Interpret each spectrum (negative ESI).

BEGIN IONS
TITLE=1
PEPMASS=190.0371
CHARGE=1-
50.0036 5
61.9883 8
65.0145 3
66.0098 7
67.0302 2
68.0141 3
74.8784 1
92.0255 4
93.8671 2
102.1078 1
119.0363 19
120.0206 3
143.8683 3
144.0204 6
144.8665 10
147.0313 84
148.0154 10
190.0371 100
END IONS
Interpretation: Ion C7H4N5O2-, likely [M-H]- of C7H5N5O2; structure open. (p = 0.98). Observed at 4.1 min. CE 77.
Assigned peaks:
- 190.0371: C7H4N5O2- (precursor)
- 119.0363: C5H3N4- (C2HNO2 lost)
- 92.0255: C4H2N3- (C3H2N2O2 lost)
- 50.0036: C3N-
Structure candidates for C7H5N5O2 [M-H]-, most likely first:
- 2-amino-4-oxo-1H-pteridine-6-carbaldehyde, Nc1nc(=O)c2nc(C=O)cnc2[nH]1 (0.35)
- 7-amino-8H-pyrazino[2,3-e][1,3]diazepine-5,9-dione, Nc1nc(=O)c2nccnc2c(=O)[nH]1 (0.09)
- ADG, NC(=O)C1=C2C(=O)N=C(N)N=C2N=C1 (0.04)
- 2-amino-7-methylpteridine-4,6-dione, CC1=NC2=NC(N)=NC(=O)C2=NC1=O (0.04)
- none of these (0.48)

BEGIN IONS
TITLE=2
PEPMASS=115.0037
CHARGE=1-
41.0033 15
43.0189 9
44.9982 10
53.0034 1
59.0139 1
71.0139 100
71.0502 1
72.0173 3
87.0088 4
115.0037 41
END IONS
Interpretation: No annotation. Observed at 4.2 min. CE 77.

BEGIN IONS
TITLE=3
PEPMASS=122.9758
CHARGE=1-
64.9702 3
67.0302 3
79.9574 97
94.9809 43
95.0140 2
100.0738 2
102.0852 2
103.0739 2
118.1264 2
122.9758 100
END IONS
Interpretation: Ion C2H3O4S-, likely [M-H]- of C2H4O4S; structure open. (p = 0.99). Observed at 4.2 min. CE 77.
Assigned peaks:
- 122.9758: C2H3O4S- (precursor)
- 94.9809: CH3O3S- (CO lost)
Structure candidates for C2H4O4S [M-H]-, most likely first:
- Sulfoacetaldehyde, O=CCS(=O)(=O)O (0.48)
- oxirane-2-sulfonic acid, O=S(=O)(O)C1CO1 (0.04)
- none of these (0.48)

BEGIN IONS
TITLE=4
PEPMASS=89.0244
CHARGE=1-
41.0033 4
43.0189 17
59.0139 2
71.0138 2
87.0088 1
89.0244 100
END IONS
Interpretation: Ion formula C3H5O3-; adduct and structure open. (p = 1.00). Observed at 4.2 min. CE 77.
Assigned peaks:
- 89.0244: C3H5O3- (precursor)
- 71.0138: C3H3O2- (H2O lost)
- 59.0139: C2H3O2- (CH2O lost)
- 43.0189: C2H3O- (CH2O2 lost)
- 41.0033: C2HO- (CH4O2 lost)

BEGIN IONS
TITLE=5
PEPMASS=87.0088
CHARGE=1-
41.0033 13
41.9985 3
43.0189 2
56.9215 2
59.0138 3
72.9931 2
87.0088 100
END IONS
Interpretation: Ion formula C3H3O3-; adduct and structure open. (p = 1.00). Observed at 4.2 min. CE 77.
Assigned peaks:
- 87.0088: C3H3O3- (precursor)
- 72.9931: C2HO3- (CH2 lost)
- 59.0138: C2H3O2- (CO lost)
- 43.0189: C2H3O- (CO2 lost)
- 41.0033: C2HO- (CH2O2 lost)

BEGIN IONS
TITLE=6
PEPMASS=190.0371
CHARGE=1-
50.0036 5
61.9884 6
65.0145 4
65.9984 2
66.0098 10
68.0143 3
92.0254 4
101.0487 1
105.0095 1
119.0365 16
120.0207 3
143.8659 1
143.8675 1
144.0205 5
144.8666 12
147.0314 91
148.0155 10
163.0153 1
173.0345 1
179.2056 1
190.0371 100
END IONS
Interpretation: Ion C7H4N5O2-, likely [M-H]- of C7H5N5O2; structure open. Class: Pteridines and derivatives. (p = 0.98). Observed at 4.2 min. CE 77.
Assigned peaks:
- 190.0371: C7H4N5O2- (precursor)
- 119.0365: C5H3N4- (C2HNO2 lost)
- 92.0254: C4H2N3- (C3H2N2O2 lost)
- 65.0145: C3HN2-
- 50.0036: C3N-
Structure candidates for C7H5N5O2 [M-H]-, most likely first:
- 2-amino-4-oxo-1H-pteridine-6-carbaldehyde, Nc1nc(=O)c2nc(C=O)cnc2[nH]1 (0.35)
- 7-amino-8H-pyrazino[2,3-e][1,3]diazepine-5,9-dione, Nc1nc(=O)c2nccnc2c(=O)[nH]1 (0.09)
- ADG, NC(=O)C1=C2C(=O)N=C(N)N=C2N=C1 (0.04)
- 2-amino-7-methylpteridine-4,6-dione, CC1=NC2=NC(N)=NC(=O)C2=NC1=O (0.04)
- none of these (0.48)

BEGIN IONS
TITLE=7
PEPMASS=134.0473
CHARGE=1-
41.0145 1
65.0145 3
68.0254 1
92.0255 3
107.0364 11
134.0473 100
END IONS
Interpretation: Putatively Adenine (C5H5N5, [M-H]-): Nc1ncnc2nc[nH]c12. Observed at 4.2 min. CE 77.
Assigned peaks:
- 134.0473: C5H4N5- (precursor)
- 107.0364: C4H3N4- (HCN lost)
- 92.0255: C4H2N3- (CH2N2 lost)
- 65.0145: C3HN2- (C2H3N3 lost)

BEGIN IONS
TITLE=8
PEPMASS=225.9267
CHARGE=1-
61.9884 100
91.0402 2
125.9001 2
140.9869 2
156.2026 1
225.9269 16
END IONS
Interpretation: Formula only (level 4): ion C3H2BrFN3O3-; adduct uncertain. Observed at 4.3 min. CE 77.

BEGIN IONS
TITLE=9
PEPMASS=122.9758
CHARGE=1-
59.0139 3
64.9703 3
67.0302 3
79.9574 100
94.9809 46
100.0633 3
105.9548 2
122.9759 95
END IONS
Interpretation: Ion C2H3O4S-, likely [M-H]- of C2H4O4S; structure open. (p = 1.00). Observed at 4.3 min. CE 77.
Assigned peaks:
- 122.9759: C2H3O4S- (precursor)
- 94.9809: CH3O3S- (CO lost)
Structure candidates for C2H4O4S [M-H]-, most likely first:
- Sulfoacetaldehyde, O=CCS(=O)(=O)O (0.48)
- oxirane-2-sulfonic acid, O=S(=O)(O)C1CO1 (0.04)
- none of these (0.48)

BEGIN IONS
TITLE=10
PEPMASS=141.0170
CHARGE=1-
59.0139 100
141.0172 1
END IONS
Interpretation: Ion C4H6NaO4-, likely [M+Na-2H]- of C4H8O4; structure open. This ion alone may not settle the call. (p = 0.92). Observed at 4.3 min. CE 77.
Assigned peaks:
- 141.0172: C4H6NaO4- (precursor)
- 59.0139: C2H3O2- (C2H3NaO2 lost)

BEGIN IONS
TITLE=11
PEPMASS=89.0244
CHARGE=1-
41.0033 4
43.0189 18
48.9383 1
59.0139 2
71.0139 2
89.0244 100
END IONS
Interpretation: Ion formula C3H5O3-; adduct and structure open. (p = 1.00). Observed at 4.3 min. CE 77.
Assigned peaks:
- 89.0244: C3H5O3- (precursor)
- 71.0139: C3H3O2- (H2O lost)
- 59.0139: C2H3O2- (CH2O lost)
- 43.0189: C2H3O- (CH2O2 lost)
- 41.0033: C2HO- (CH4O2 lost)

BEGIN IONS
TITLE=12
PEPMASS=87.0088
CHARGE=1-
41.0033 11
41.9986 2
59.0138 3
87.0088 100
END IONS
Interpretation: Ion formula C3H3O3-; adduct and structure open. (p = 1.00). Observed at 4.3 min. CE 77.
Assigned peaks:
- 87.0088: C3H3O3- (precursor)
- 59.0138: C2H3O2- (CO lost)
- 41.0033: C2HO- (CH2O2 lost)

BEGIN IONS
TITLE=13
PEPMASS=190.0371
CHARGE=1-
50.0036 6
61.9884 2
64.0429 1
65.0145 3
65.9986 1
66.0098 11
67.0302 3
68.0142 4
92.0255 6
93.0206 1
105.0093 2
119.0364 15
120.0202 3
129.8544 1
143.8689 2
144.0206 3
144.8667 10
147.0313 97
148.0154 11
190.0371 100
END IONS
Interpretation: Ion formula C7H4N5O2-; adduct and structure open. (p = 1.00). Observed at 4.3 min. CE 77.
Assigned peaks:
- 190.0371: C7H4N5O2- (precursor)
- 119.0364: C5H3N4- (C2HNO2 lost)
- 92.0255: C4H2N3- (C3H2N2O2 lost)
- 50.0036: C3N-

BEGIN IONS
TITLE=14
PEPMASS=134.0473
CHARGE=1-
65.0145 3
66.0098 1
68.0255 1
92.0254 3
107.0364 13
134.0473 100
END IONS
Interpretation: [M-H]- of C5H5N5: Adenine, Nc1nc[nH]c2ncnc1-2. (p = 0.95). Observed at 4.3 min. CE 77.
Assigned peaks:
- 134.0473: C5H4N5- (precursor)
- 107.0364: C4H3N4- (HCN lost)
- 92.0254: C4H2N3- (CH2N2 lost)
- 65.0145: C3HN2- (C2H3N3 lost)
Structure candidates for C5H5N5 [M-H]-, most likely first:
- Adenine, Nc1nc[nH]c2ncnc1-2 (0.95)
- none of these (0.05)

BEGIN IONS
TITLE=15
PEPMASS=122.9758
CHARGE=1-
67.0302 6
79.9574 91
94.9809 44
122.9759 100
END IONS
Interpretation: Ion C2H3O4S-, likely [M-H]- of C2H4O4S; structure open. Class: Organic sulfonic acids and derivatives. (p = 0.99). Observed at 4.3 min. CE 77.
Assigned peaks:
- 122.9759: C2H3O4S- (precursor)
- 94.9809: CH3O3S- (CO lost)
Structure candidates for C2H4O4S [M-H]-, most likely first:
- Sulfoacetaldehyde, O=CCS(=O)(=O)O (0.48)
- oxirane-2-sulfonic acid, O=S(=O)(O)C1CO1 (0.04)
- none of these (0.48)

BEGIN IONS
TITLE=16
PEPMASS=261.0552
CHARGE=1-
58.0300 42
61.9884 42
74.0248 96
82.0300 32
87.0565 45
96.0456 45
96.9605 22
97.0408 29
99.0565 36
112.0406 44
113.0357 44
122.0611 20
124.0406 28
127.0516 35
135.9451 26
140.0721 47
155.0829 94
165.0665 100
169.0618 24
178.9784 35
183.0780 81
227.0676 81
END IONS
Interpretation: Ion formula C9H13N2O5S-; adduct and structure open. (p = 1.00). Observed at 4.4 min. CE 77.
Assigned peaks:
- 227.0676: C9H11N2O5- (H2S lost)
- 183.0780: C8H11N2O3- (CH2O2S lost)
- 169.0618: C7H9N2O3- (C2H4O2S lost)
- 165.0665: C8H9N2O2- (CH4O3S lost)
- 155.0829: C7H11N2O2-
- 140.0721: C7H10NO2-
- 127.0516: C5H7N2O2-
- 124.0406: C6H6NO2-
- 122.0611: C7H8NO-
- 113.0357: C4H5N2O2-
- 112.0406: C5H6NO2-
- 99.0565: C4H7N2O-
- 97.0408: C4H5N2O-
- 96.9605: HO4S-
- 96.0456: C5H6NO-
- 87.0565: C3H7N2O-
- 82.0300: C4H4NO-
- 74.0248: C2H4NO2-
- 58.0300: C2H4NO-

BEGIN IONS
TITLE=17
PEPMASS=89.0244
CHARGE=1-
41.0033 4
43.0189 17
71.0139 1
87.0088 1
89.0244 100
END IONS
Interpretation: Ion formula C3H5O3-; adduct and structure open. (p = 1.00). Observed at 4.4 min. CE 77.
Assigned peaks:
- 89.0244: C3H5O3- (precursor)
- 71.0139: C3H3O2- (H2O lost)
- 43.0189: C2H3O- (CH2O2 lost)
- 41.0033: C2HO- (CH4O2 lost)

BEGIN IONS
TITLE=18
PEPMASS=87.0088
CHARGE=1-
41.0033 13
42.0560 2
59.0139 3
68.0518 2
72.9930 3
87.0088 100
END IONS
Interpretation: Ion formula C3H3O3-; adduct and structure open. (p = 1.00). Observed at 4.4 min. CE 77.
Assigned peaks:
- 87.0088: C3H3O3- (precursor)
- 72.9930: C2HO3- (CH2 lost)
- 59.0139: C2H3O2- (CO lost)
- 41.0033: C2HO- (CH2O2 lost)

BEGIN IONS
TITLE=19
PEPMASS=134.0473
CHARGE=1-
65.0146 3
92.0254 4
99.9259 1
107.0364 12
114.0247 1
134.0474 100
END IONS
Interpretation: [M-H]- of C5H5N5: Adenine, Nc1nc[nH]c2ncnc1-2. (p = 0.94). Observed at 4.4 min. CE 77.
Assigned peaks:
- 134.0474: C5H4N5- (precursor)
- 107.0364: C4H3N4- (HCN lost)
- 92.0254: C4H2N3- (CH2N2 lost)
- 65.0146: C3HN2- (C2H3N3 lost)
Structure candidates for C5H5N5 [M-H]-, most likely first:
- Adenine, Nc1nc[nH]c2ncnc1-2 (0.94)
- none of these (0.06)

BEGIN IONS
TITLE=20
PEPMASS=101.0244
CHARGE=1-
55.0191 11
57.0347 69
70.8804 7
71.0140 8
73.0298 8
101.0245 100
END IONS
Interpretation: Ion formula C4H5O3-; adduct and structure open. (p = 1.00). Observed at 4.4 min. CE 77.
Assigned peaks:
- 101.0245: C4H5O3- (precursor)
- 73.0298: C3H5O2- (CO lost)
- 71.0140: C3H3O2- (CH2O lost)
- 57.0347: C3H5O- (CO2 lost)
- 55.0191: C3H3O- (CH2O2 lost)

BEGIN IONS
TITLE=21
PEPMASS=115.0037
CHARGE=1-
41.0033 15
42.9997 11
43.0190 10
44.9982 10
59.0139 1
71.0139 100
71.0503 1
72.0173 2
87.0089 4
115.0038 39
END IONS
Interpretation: Ion formula C4H3O4-; adduct and structure open. (p = 1.00). Observed at 4.4 min. CE 77.
Assigned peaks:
- 115.0038: C4H3O4- (precursor)
- 71.0139: C3H3O2- (CO2 lost)
- 44.9982: CHO2- (C3H2O2 lost)
- 43.0190: C2H3O- (C2O3 lost)
- 41.0033: C2HO- (C2H2O3 lost)

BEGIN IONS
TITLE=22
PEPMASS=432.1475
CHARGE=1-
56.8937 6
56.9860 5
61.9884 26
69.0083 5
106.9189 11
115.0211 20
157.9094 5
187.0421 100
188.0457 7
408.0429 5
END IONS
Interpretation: No annotation. Observed at 4.5 min. CE 77.

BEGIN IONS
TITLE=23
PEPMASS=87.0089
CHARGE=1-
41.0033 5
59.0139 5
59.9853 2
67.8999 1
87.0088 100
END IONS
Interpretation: Ion formula C3H3O3-; adduct and structure open. (p = 1.00). Observed at 4.5 min. CE 77.
Assigned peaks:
- 87.0088: C3H3O3- (precursor)
- 59.0139: C2H3O2- (CO lost)
- 41.0033: C2HO- (CH2O2 lost)

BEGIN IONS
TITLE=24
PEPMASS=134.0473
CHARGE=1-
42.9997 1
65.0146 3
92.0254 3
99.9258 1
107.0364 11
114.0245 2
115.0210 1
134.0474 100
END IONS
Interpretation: [M-H]- of C5H5N5: Adenine, Nc1nc[nH]c2ncnc1-2. (p = 0.93). Observed at 4.5 min. CE 77.
Assigned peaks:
- 134.0474: C5H4N5- (precursor)
- 107.0364: C4H3N4- (HCN lost)
- 92.0254: C4H2N3- (CH2N2 lost)
- 65.0146: C3HN2- (C2H3N3 lost)
Structure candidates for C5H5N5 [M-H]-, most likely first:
- Adenine, Nc1nc[nH]c2ncnc1-2 (0.93)
- none of these (0.07)

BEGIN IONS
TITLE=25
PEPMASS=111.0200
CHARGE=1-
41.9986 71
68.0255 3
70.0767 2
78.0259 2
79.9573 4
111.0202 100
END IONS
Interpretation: Ion formula C4H3N2O2-; adduct and structure open. (p = 1.00). Observed at 4.5 min. CE 77.
Assigned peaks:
- 111.0202: C4H3N2O2- (precursor)
- 41.9986: CNO- (C3H3NO lost)
Structure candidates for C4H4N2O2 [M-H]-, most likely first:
- Uracil, O=c1cc[nH]c(=O)[nH]1 (0.16)
- none of these (0.84)

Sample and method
Species: Mus musculus
Instrument: Thermo orbitrap exploris 240
Study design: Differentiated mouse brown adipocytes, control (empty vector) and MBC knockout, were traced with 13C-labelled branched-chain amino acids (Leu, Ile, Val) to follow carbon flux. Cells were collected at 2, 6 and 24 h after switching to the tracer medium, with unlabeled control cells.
This injection: material: differentiated brown adipocytes; time: 6 h; treatment: 13C-labelled BCAA (Leu, Ile, Val) tracer; genotype: control (empty vector); chromatography: HILIC; ACQUITY UPLC BEH Amide (100 × 2.1mm, 1.7um)
Title: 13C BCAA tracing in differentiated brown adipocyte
